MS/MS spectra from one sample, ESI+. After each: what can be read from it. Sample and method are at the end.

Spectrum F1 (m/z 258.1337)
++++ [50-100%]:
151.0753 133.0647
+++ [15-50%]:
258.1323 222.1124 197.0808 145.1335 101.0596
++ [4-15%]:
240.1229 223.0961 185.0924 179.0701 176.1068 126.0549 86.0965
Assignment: Ion formula C12H20NO5+; adduct and structure open. Estimated probability 1.00. tR 3.2 min.
Peaks: 86.0965 C5H12N+ (C7H8O5 lost) | 101.0596 C5H9O2+ (C7H11NO3 lost) | 126.0549 C6H8NO2+ (C6H12O3 lost) | 133.0647 C9H9O+ (C3H11NO4 lost) | 151.0753 C9H11O2+ (C3H9NO3 lost) | 176.1068 C11H14NO+ (CH6O4 lost) | 179.0701 C10H11O3+ (C2H9NO2 lost) | 197.0808 C10H13O4+ (C2H7NO lost) | 222.1124 C12H16NO3+ (2 H2O lost) | 223.0961 C12H15O4+ (H2O + NH3 lost) | 240.1229 C12H18NO4+ (H2O lost) | 258.1323 C12H20NO5+ precursor

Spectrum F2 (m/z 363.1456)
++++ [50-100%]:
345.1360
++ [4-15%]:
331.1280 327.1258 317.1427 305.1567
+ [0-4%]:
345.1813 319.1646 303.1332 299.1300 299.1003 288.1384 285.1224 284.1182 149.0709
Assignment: No annotation. tR 3.4 min.

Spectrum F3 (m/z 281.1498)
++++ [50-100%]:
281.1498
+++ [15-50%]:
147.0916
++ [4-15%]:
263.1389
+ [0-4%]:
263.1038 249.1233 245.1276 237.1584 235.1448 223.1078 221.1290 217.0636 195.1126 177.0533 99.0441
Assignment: Ion formula probably C14H21N2O4+. Estimated probability 0.84. tR 3.1 min.
Peaks: 147.0916 C9H11N2+ (C5H10O4 lost) | 195.1126 C10H15N2O2+ (C4H6O2 lost) | 221.1290 C12H17N2O2+ (C2H4O2 lost) | 223.1078 C11H15N2O3+ (C3H6O lost) | 235.1448 C13H19N2O2+ (CH2O2 lost) | 249.1233 C13H17N2O3+ (CH4O lost) | 263.1389 C14H19N2O3+ (H2O lost) | 281.1498 C14H21N2O4+ precursor

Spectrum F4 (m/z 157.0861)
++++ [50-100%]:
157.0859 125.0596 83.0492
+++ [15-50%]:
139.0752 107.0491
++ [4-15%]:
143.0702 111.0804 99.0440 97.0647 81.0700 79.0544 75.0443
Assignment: Ion formula C8H13O3+; adduct and structure open. Estimated probability 1.00. tR 3.5 min.
Peaks: 75.0443 C3H7O2+ (C5H6O lost) | 79.0544 C6H7+ (C2H6O3 lost) | 81.0700 C6H9+ (C2H4O3 lost) | 83.0492 C5H7O+ (C3H6O2 lost) | 97.0647 C6H9O+ (C2H4O2 lost) | 99.0440 C5H7O2+ (C3H6O lost) | 107.0491 C7H7O+ (CH6O2 lost) | 111.0804 C7H11O+ (CH2O2 lost) | 125.0596 C7H9O2+ (CH4O lost) | 139.0752 C8H11O2+ (H2O lost) | 143.0702 C7H11O3+ (CH2 lost) | 157.0859 C8H13O3+ precursor

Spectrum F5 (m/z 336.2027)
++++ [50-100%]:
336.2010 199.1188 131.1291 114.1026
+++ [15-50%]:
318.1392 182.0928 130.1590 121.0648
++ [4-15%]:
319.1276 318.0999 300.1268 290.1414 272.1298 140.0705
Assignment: C16H26N5O3+; most likely C16H25N5O3 as [M+H]+. No structure assigned. Estimated probability 0.95. tR 3.2 min.
Peaks: 114.1026 C5H12N3+ | 121.0648 C8H9O+ | 130.1590 C8H20N+ | 131.1291 C5H15N4+ | 140.0705 C7H10NO2+ (C9H16N4O lost) | 182.0928 C8H12N3O2+ (C8H14N2O lost) | 199.1188 C8H15N4O2+ (C8H11NO lost) | 336.2010 C16H26N5O3+ precursor
Candidates for C16H25N5O3 [M+H]+, with the chance of each: N=C(N)NCCCCNC(=O)CC(=O)NCCc1ccc(O)cc1 (in silico) 18% | none of these 82%

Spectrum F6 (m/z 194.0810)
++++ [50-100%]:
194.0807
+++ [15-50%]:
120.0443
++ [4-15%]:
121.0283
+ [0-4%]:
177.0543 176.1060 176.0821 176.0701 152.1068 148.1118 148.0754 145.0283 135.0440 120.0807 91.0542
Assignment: Ion formula C10H12NO3+; adduct and structure open. Estimated probability 0.99. tR 3.3 min.
Peaks: 91.0542 C7H7+ (C3H5NO3 lost) | 120.0443 C7H6NO+ (C3H6O2 lost) | 120.0807 C8H10N+ (C2H2O3 lost) | 121.0283 C7H5O2+ (C3H7NO lost) | 135.0440 C8H7O2+ (C2H5NO lost) | 145.0283 C9H5O2+ (CH7NO lost) | 148.0754 C9H10NO+ (CH2O2 lost) | 176.0701 C10H10NO2+ (H2O lost) | 177.0543 C10H9O3+ (NH3 lost) | 194.0807 C10H12NO3+ precursor

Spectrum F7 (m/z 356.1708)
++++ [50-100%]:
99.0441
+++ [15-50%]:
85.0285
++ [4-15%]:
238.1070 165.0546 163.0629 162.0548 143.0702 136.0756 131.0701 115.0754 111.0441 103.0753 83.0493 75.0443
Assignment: Ion formula C17H26NO7+; adduct and structure open. Estimated probability 0.98. tR 3.0 min.
Peaks: 75.0443 C3H7O2+ | 83.0493 C5H7O+ | 85.0285 C4H5O2+ | 99.0441 C5H7O2+ | 103.0753 C5H11O2+ | 111.0441 C6H7O2+ | 115.0754 C6H11O2+ | 131.0701 C6H11O3+ | 136.0756 C8H10NO+ | 143.0702 C7H11O3+ | 162.0548 C9H8NO2+ (C8H18O5 lost) | 165.0546 C9H9O3+ (C8H17NO4 lost) | 238.1070 C12H16NO4+ (C5H10O3 lost)

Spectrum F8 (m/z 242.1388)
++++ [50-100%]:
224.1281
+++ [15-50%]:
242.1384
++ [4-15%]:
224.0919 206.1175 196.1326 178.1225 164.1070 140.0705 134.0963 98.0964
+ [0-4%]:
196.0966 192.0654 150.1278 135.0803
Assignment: C12H20NO4+; most likely C12H19NO4 as [M+H]+. No structure assigned. Estimated probability 0.85. tR 3.5 min.
Peaks: 98.0964 C6H12N+ (C6H8O4 lost) | 134.0963 C9H12N+ (C3H8O4 lost) | 140.0705 C7H10NO2+ (C5H10O2 lost) | 164.1070 C10H14NO+ (C2H6O3 lost) | 178.1225 C11H16NO+ (CH2O2 + H2O lost) | 196.1326 C11H18NO2+ (CH2O2 lost) | 206.1175 C12H16NO2+ (2 H2O lost) | 224.1281 C12H18NO3+ (H2O lost) | 242.1384 C12H20NO4+ precursor

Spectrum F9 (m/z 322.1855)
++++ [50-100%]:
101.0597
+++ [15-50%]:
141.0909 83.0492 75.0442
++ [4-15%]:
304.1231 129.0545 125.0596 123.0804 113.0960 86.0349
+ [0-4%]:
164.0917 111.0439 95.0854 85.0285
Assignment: C14H28NO7+; most likely C14H24O7 as [M+NH4]+. No structure assigned. Estimated probability 0.95. tR 2.9 min.
Peaks: 75.0442 C3H7O2+ | 83.0492 C5H7O+ | 101.0597 C5H9O2+ | 113.0960 C7H13O+ | 123.0804 C8H11O+ (C6H17NO6 lost) | 125.0596 C7H9O2+ (C7H19NO5 lost) | 129.0545 C6H9O3+ (C8H19NO4 lost) | 141.0909 C8H13O2+ (C6H15NO5 lost)

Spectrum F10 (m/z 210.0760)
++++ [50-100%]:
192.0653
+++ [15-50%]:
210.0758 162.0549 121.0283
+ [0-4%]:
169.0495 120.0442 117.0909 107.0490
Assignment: C10H12NO4+; most likely C10H11NO4 as [M+H]+. No structure assigned. Estimated probability 0.77. tR 3.4 min.
Peaks: 121.0283 C7H5O2+ (C3H7NO2 lost) | 162.0549 C9H8NO2+ (CH4O2 lost) | 192.0653 C10H10NO3+ (H2O lost) | 210.0758 C10H12NO4+ precursor

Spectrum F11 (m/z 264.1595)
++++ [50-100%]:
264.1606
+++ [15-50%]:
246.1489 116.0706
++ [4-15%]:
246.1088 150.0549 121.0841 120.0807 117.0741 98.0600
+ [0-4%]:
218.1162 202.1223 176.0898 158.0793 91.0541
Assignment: C15H22NO3+; most likely C15H21NO3 as [M+H]+. No structure assigned. Estimated probability 0.92. tR 3.5 min.
Peaks: 91.0541 C7H7+ (C8H15NO3 lost) | 98.0600 C5H8NO+ (C10H14O2 lost) | 116.0706 C5H10NO2+ (C10H12O lost) | 120.0807 C8H10N+ (C7H12O3 lost) | 150.0549 C8H8NO2+ (C7H14O lost) | 202.1223 C13H16NO+ (C2H6O2 lost) | 246.1489 C15H20NO2+ (H2O lost) | 264.1606 C15H22NO3+ precursor
Candidates for C15H21NO3 [M+H]+, with the chance of each: Preubetain C, CN1C(CCC(=O)O)CC(O)C1Cc1ccccc1 41% | CC1CC(O)C2C(O)C(O)CN2C1c1ccccc1 4% | none of these 55%

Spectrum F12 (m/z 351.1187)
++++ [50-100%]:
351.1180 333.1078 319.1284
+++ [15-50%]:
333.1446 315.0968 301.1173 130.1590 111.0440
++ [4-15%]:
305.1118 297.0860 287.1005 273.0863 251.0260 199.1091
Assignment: Ion formula C16H19N2O7+; adduct and structure open. Estimated probability 0.90. tR 3.2 min.
Peaks: 111.0440 C6H7O2+ | 273.0863 C14H13N2O4+ (C2H6O3 lost) | 297.0860 C16H13N2O4+ (3 H2O lost) | 315.0968 C16H15N2O5+ (2 H2O lost) | 333.1078 C16H17N2O6+ (H2O lost) | 351.1180 C16H19N2O7+ precursor

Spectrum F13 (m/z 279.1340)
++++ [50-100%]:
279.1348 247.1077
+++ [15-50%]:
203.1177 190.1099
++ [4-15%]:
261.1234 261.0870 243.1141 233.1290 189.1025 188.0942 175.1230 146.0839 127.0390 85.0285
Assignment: C14H19N2O4+; most likely C14H18N2O4 as [M+H]+. No structure assigned. Estimated probability 0.86. tR 3.3 min.
Peaks: 85.0285 C4H5O2+ (C10H14N2O2 lost) | 127.0390 C6H7O3+ (C8H12N2O lost) | 175.1230 C11H15N2+ (C3H4O4 lost) | 188.0942 C11H12N2O+• | 189.1025 C11H13N2O+ (C3H6O3 lost) | 190.1099 C11H14N2O+• | 203.1177 C12H15N2O+ (C2H4O3 lost) | 233.1290 C13H17N2O2+ (CH2O2 lost) | 247.1077 C13H15N2O3+ (CH4O lost) | 261.1234 C14H17N2O3+ (H2O lost) | 279.1348 C14H19N2O4+ precursor
Candidates for C14H18N2O4 [M+H]+, with the chance of each: COCC(=O)N(c1c(C)cccc1C)N1CCOC1=O 18% | none of these 82%

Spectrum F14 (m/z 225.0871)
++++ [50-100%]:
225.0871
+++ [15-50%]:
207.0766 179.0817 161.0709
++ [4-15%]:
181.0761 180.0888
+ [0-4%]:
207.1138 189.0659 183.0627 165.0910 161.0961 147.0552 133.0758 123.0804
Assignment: C10H13N2O4+; most likely C10H12N2O4 as [M+H]+. No structure assigned. Estimated probability 0.92. tR 3.1 min.
Peaks: 123.0804 C8H11O+ (C2H2N2O3 lost) | 133.0758 C8H9N2+ (C2H4O4 lost) | 147.0552 C8H7N2O+ (C2H6O3 lost) | 161.0709 C9H9N2O+ (CH2O2 + H2O lost) | 179.0817 C9H11N2O2+ (CH2O2 lost) | 180.0888 C9H12N2O2+• | 189.0659 C10H9N2O2+ (2 H2O lost) | 207.0766 C10H11N2O3+ (H2O lost) | 225.0871 C10H13N2O4+ precursor

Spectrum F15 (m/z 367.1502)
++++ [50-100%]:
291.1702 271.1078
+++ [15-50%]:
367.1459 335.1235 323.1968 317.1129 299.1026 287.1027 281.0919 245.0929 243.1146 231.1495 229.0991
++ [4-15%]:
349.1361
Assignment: C17H23N2O7+; most likely C17H22N2O7 as [M+H]+. No structure assigned. Estimated probability 0.92. tR 3.4 min.
Peaks: 231.1495 C14H19N2O+ (C3H4O6 lost) | 245.0929 C13H13N2O3+ (C4H10O4 lost) | 271.1078 C15H15N2O3+ (C2H8O4 lost) | 281.0919 C16H13N2O3+ (CH10O4 lost) | 287.1027 C15H15N2O4+ (C2H8O3 lost) | 299.1026 C16H15N2O4+ (CH8O3 lost) | 317.1129 C16H17N2O5+ (CH6O2 lost) | 335.1235 C16H19N2O6+ (CH4O lost) | 367.1459 C17H23N2O7+ precursor

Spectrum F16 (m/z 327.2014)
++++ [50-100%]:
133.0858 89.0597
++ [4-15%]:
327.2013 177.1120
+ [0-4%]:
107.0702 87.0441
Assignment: Ion formula C14H31O8+; adduct and structure open. Estimated probability 1.00. tR 3.3 min.
Peaks: 89.0597 C4H9O2+ | 133.0858 C6H13O3+ (C8H18O5 lost) | 177.1120 C8H17O4+ (C6H14O4 lost) | 327.2013 C14H31O8+ precursor

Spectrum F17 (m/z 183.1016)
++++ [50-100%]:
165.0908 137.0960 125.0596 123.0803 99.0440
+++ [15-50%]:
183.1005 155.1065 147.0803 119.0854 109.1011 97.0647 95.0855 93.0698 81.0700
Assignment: Ion formula C10H15O3+; adduct and structure open. Estimated probability 1.00. tR 3.2 min.
Peaks: 81.0700 C6H9+ (C4H6O3 lost) | 93.0698 C7H9+ (C3H6O3 lost) | 95.0855 C7H11+ (C3H4O3 lost) | 97.0647 C6H9O+ (C4H6O2 lost) | 99.0440 C5H7O2+ (C5H8O lost) | 109.1011 C8H13+ (C2H2O3 lost) | 119.0854 C9H11+ (CH2O2 + H2O lost) | 123.0803 C8H11O+ (C2H4O2 lost) | 125.0596 C7H9O2+ (C3H6O lost) | 137.0960 C9H13O+ (CH2O2 lost) | 147.0803 C10H11O+ (2 H2O lost) | 155.1065 C9H15O2+ (CO lost) | 165.0908 C10H13O2+ (H2O lost) | 183.1005 C10H15O3+ precursor

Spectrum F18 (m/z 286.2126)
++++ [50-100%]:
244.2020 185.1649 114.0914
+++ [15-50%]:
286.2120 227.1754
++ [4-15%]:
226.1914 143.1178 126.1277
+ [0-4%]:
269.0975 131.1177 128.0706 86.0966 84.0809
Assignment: C14H28N3O3+; most likely C14H27N3O3 as [M+H]+. No structure assigned. Likely class: Carboxylic acids and derivatives. Estimated probability 0.98. tR 3.0 min.
Peaks: 114.0914 C6H12NO+ (C8H16N2O2 lost) | 126.1277 C8H16N+ (C6H12N2O3 lost) | 143.1178 C7H15N2O+ (C7H13NO2 lost) | 185.1649 C10H21N2O+ (C4H7NO2 lost) | 226.1914 C12H24N3O+ (C2H4O2 lost) | 227.1754 C12H23N2O2+ (C2H5NO lost) | 244.2020 C12H26N3O2+ (C2H2O lost) | 286.2120 C14H28N3O3+ precursor
Candidates for C14H27N3O3 [M+H]+, with the chance of each: CC(=O)NCCCCN(CCCCNC(C)=O)C(C)=O (in silico) 11% | 6-acetamido-N-(4-acetamidobutyl)hexanamide, CC(=O)NCCCCCC(=O)NCCCCNC(C)=O 6% | CC(=O)NCCCCNCCCCN(C(C)=O)C(C)=O (in silico) 5% | none of these 78%

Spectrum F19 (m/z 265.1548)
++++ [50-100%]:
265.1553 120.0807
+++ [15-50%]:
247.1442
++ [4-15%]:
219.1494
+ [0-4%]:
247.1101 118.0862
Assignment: C14H21N2O3+; most likely C14H20N2O3 as [M+H]+. No structure assigned. Estimated probability 0.96. tR 3.3 min.
Peaks: 120.0807 C8H10N+ (C6H11NO3 lost) | 219.1494 C13H19N2O+ (CH2O2 lost) | 247.1442 C14H19N2O2+ (H2O lost) | 265.1553 C14H21N2O3+ precursor

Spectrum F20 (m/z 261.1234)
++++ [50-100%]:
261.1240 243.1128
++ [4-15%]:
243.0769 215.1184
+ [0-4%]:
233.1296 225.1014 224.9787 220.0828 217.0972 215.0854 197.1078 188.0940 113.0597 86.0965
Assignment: C14H17N2O3+; most likely C14H16N2O3 as [M+H]+. No structure assigned. Estimated probability 0.81. tR 3.3 min.
Peaks: 113.0597 C6H9O2+ (C8H8N2O lost) | 215.1184 C13H15N2O+ (CH2O2 lost) | 243.1128 C14H15N2O2+ (H2O lost) | 261.1240 C14H17N2O3+ precursor

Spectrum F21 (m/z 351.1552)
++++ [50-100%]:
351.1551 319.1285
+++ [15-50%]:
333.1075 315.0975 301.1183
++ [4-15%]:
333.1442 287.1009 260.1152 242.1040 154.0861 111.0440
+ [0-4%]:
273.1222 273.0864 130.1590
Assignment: Ion formula C17H23N2O6+; adduct and structure open. Estimated probability 0.94. tR 3.2 min.
Peaks: 111.0440 C6H7O2+ | 154.0861 C8H12NO2+ (C9H11NO4 lost) | 273.0864 C14H13N2O4+ (C3H10O2 lost) | 301.1183 C16H17N2O4+ (CH6O2 lost) | 319.1285 C16H19N2O5+ (CH4O lost) | 333.1442 C17H21N2O5+ (H2O lost) | 351.1551 C17H23N2O6+ precursor

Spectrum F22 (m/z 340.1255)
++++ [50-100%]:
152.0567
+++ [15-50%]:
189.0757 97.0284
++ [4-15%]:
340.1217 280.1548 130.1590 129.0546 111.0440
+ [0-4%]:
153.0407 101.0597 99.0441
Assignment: C13H18N5O6+; most likely C13H17N5O6 as [M+H]+. No structure assigned. Likely class: Purine nucleosides. Estimated probability 0.99. tR 3.4 min.
Peaks: 97.0284 C5H5O2+ | 111.0440 C6H7O2+ | 129.0546 C6H9O3+ | 152.0567 C5H6N5O+ (C8H12O5 lost) | 189.0757 C8H13O5+ (C5H5N5O lost) | 340.1217 C13H18N5O6+ precursor

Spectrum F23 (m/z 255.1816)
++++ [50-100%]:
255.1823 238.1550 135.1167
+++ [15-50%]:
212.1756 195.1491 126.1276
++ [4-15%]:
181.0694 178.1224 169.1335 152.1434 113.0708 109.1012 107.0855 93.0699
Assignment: C12H23N4O2+; most likely C12H22N4O2 as [M+H]+. No structure assigned. Estimated probability 0.90. tR 3.1 min.
Peaks: 93.0699 C7H9+ (C5H14N4O2 lost) | 107.0855 C8H11+ (C4H12N4O2 lost) | 109.1012 C8H13+ (C4H10N4O2 lost) | 113.0708 C5H9N2O+ (C7H14N2O lost) | 126.1276 C8H16N+ (C4H7N3O2 lost) | 135.1167 C10H15+ (C2H8N4O2 lost) | 152.1434 C10H18N+ (C2H5N3O2 lost) | 169.1335 C9H17N2O+ (C3H6N2O lost) | 178.1224 C11H16NO+ (CH7N3O lost) | 195.1491 C11H19N2O+ (CH4N2O lost) | 212.1756 C11H22N3O+ (HNCO lost) | 238.1550 C12H20N3O2+ (NH3 lost) | 255.1823 C12H23N4O2+ precursor
Candidates for C12H22N4O2 [M+H]+, with the chance of each: CC1(C)C2CCC1(C)C(NC(N)=O)C2NC(N)=O 28% | CC1NC(=O)NC1CCCCC1NC(=O)NC1C (in silico) 4% | none of these 68%

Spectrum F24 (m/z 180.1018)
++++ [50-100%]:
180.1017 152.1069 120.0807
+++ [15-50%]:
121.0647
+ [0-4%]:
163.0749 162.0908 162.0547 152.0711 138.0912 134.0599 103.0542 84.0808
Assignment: C10H14NO2+; most likely C10H13NO2 as [M+H]+. No structure assigned. Estimated probability 0.93. tR 3.3 min.
Peaks: 120.0807 C8H10N+ (C2H4O2 lost) | 121.0647 C8H9O+ (C2H5NO lost) | 152.0711 C8H10NO2+ (C2H4 lost) | 152.1069 C9H14NO+ (CO lost) | 180.1017 C10H14NO2+ precursor
Candidates for C10H13NO2 [M+H]+, with the chance of each: Methyl l-phenylalaninate, COC(=O)C(N)Cc1ccccc1 15% | none of these 85%

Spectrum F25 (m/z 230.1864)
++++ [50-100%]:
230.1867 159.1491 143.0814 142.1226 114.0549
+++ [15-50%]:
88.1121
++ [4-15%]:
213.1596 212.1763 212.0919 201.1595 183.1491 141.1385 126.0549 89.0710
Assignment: C11H24N3O2+; most likely C11H23N3O2 as [M+H]+. No structure assigned. Estimated probability 0.99. tR 3.3 min.
Peaks: 88.1121 C5H14N+ (C6H10N2O2 lost) | 89.0710 C3H9N2O+ (C8H15NO lost) | 114.0549 C5H8NO2+ (C6H16N2 lost) | 126.0549 C6H8NO2+ (C5H16N2 lost) | 141.1385 C8H17N2+ (C3H7NO2 lost) | 142.1226 C8H16NO+ (C3H8N2O lost) | 143.0814 C6H11N2O2+ (C5H13N lost) | 159.1491 C8H19N2O+ (C3H5NO lost) | 183.1491 C10H19N2O+ (CH5NO lost) | 201.1595 C10H21N2O2+ (CH3N lost) | 212.1763 C11H22N3O+ (H2O lost) | 213.1596 C11H21N2O2+ (NH3 lost) | 230.1867 C11H24N3O2+ precursor

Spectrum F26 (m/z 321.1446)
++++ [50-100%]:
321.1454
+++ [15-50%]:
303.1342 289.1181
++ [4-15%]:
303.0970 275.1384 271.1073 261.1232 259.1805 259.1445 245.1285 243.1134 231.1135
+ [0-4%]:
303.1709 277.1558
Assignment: Ion formula C16H21N2O5+; adduct and structure open. Estimated probability 1.00. tR 3.4 min.
Peaks: 231.1135 C13H15N2O2+ (C3H6O3 lost) | 243.1134 C14H15N2O2+ (C2H6O3 lost) | 245.1285 C14H17N2O2+ (C2H4O3 lost) | 259.1445 C15H19N2O2+ (CH2O3 lost) | 261.1232 C14H17N2O3+ (C2H4O2 lost) | 271.1073 C15H15N2O3+ (CH6O2 lost) | 275.1384 C15H19N2O3+ (CH2O2 lost) | 289.1181 C15H17N2O4+ (CH4O lost) | 303.1342 C16H19N2O4+ (H2O lost) | 321.1454 C16H21N2O5+ precursor

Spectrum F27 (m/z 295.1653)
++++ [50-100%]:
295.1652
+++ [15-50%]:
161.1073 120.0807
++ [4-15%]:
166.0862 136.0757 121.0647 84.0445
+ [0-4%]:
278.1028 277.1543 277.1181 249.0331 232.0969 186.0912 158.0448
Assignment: Ion formula C15H23N2O4+; adduct and structure open. Estimated probability 0.99. tR 3.2 min.
Peaks: 84.0445 C4H6NO+ | 120.0807 C8H10N+ (C7H13NO4 lost) | 121.0647 C8H9O+ (C7H14N2O3 lost) | 136.0757 C8H10NO+ (C7H13NO3 lost) | 158.0448 C6H8NO4+ (C9H15N lost) | 161.1073 C10H13N2+ (C5H10O4 lost) | 166.0862 C9H12NO2+ (C6H11NO2 lost) | 186.0912 C12H12NO+ (C3H11NO3 lost) | 232.0969 C13H14NO3+ (C2H9NO lost) | 277.1543 C15H21N2O3+ (H2O lost) | 295.1652 C15H23N2O4+ precursor

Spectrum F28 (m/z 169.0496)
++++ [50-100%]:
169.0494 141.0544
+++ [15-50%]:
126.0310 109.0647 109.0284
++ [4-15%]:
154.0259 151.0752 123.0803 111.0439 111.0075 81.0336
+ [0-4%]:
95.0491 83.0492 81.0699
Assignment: Ion formula C8H9O4+; adduct and structure open. Estimated probability 1.00. tR 3.3 min.
Peaks: 81.0336 C5H5O+ (C3H4O3 lost) | 109.0284 C6H5O2+ (C2H4O2 lost) | 111.0075 C5H3O3+ (C3H6O lost) | 111.0439 C6H7O2+ (C2H2O2 lost) | 126.0310 C6H6O3+• | 141.0544 C7H9O3+ (CO lost) | 169.0494 C8H9O4+ precursor

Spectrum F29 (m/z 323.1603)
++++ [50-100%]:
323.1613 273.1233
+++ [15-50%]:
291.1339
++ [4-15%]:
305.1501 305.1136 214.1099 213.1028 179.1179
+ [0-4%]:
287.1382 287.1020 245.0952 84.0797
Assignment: C16H23N2O5+; most likely C16H22N2O5 as [M+H]+. No structure assigned. Estimated probability 0.79. tR 3.5 min.
Peaks: 179.1179 C10H15N2O+ (C6H8O4 lost) | 213.1028 C13H13N2O+ (C3H10O4 lost) | 273.1233 C15H17N2O3+ (CH6O2 lost) | 291.1339 C15H19N2O4+ (CH4O lost) | 305.1501 C16H21N2O4+ (H2O lost) | 323.1613 C16H23N2O5+ precursor
Candidates for C16H22N2O5 [M+H]+, with the chance of each: Terezine C, COC1=NC(OC)(C(C)C)C(=O)NC1(O)C(O)c1ccccc1 18% | none of these 82%

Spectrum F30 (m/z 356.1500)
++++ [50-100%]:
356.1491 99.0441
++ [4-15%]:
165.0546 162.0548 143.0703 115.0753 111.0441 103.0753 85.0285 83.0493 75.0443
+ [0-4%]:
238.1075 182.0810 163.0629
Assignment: Ion formula C20H22NO5+; adduct and structure open. Estimated probability 0.99. tR 3.0 min.
Peaks: 75.0443 C3H7O2+ | 83.0493 C5H7O+ | 85.0285 C4H5O2+ | 99.0441 C5H7O2+ | 103.0753 C5H11O2+ | 111.0441 C6H7O2+ | 115.0753 C6H11O2+ | 143.0703 C7H11O3+ | 162.0548 C9H8NO2+ (C11H14O3 lost) | 165.0546 C9H9O3+ (C11H13NO2 lost) | 182.0810 C9H12NO3+ (C11H10O2 lost) | 238.1075 C12H16NO4+ (C8H6O lost) | 356.1491 C20H22NO5+ precursor

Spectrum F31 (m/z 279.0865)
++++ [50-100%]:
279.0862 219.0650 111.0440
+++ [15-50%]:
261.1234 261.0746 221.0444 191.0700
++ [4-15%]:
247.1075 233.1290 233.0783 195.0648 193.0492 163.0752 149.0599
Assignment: Ion formula C14H15O6+; adduct and structure open. Estimated probability 1.00. tR 3.1 min.
Peaks: 111.0440 C6H7O2+ (C8H8O4 lost) | 149.0599 C9H9O2+ (C5H6O4 lost) | 163.0752 C10H11O2+ (C4H4O4 lost) | 191.0700 C11H11O3+ (C3H4O3 lost) | 193.0492 C10H9O4+ (C4H6O2 lost) | 195.0648 C10H11O4+ (C4H4O2 lost) | 219.0650 C12H11O4+ (C2H4O2 lost) | 221.0444 C11H9O5+ (C3H6O lost) | 279.0862 C14H15O6+ precursor

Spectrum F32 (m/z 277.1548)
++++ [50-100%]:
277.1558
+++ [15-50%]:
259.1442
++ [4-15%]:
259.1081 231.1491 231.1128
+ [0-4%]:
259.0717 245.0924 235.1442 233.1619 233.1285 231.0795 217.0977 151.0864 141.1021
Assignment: Ion formula C15H21N2O3+; adduct and structure open. Estimated probability 0.97. tR 3.1 min.
Peaks: 141.1021 C7H13N2O+ (C8H8O2 lost) | 151.0864 C8H11N2O+ (C7H10O2 lost) | 217.0977 C12H13N2O2+ (C3H8O lost) | 231.1128 C13H15N2O2+ (C2H6O lost) | 231.1491 C14H19N2O+ (CH2O2 lost) | 233.1285 C13H17N2O2+ (C2H4O lost) | 235.1442 C13H19N2O2+ (C2H2O lost) | 259.1442 C15H19N2O2+ (H2O lost) | 277.1558 C15H21N2O3+ precursor

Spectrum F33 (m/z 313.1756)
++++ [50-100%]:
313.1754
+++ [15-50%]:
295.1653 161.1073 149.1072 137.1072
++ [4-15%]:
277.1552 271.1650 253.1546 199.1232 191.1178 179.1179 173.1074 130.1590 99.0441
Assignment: C15H25N2O5+; most likely C15H24N2O5 as [M+H]+. No structure assigned. Likely class: Benzene and substituted derivatives. Estimated probability 0.99. tR 3.3 min.
Peaks: 99.0441 C5H7O2+ | 130.1590 C8H20N+ (C7H5NO5 lost) | 137.1072 C8H13N2+ (C7H12O5 lost) | 149.1072 C9H13N2+ (C6H12O5 lost) | 161.1073 C10H13N2+ (C5H12O5 lost) | 179.1179 C10H15N2O+ (C5H10O4 lost) | 191.1178 C11H15N2O+ (C4H10O4 lost) | 199.1232 C13H15N2+ (C2H10O5 lost) | 253.1546 C13H21N2O3+ (C2H4O2 lost) | 271.1650 C13H23N2O4+ (C2H2O lost) | 277.1552 C15H21N2O3+ (2 H2O lost) | 295.1653 C15H23N2O4+ (H2O lost) | 313.1754 C15H25N2O5+ precursor
Candidates for C15H24N2O5 [M+H]+, with the chance of each: CC(=O)Nc1cc(C)c(C)cc1NCC(O)C(O)C(O)CO (in silico) 21% | none of these 79%

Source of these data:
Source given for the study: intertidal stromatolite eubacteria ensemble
Acquired on: Q Exactive
Method: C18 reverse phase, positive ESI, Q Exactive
Material: pool water (dissolved organic matter)
Setting: stromatolite barrage pool
Site: S10
Title: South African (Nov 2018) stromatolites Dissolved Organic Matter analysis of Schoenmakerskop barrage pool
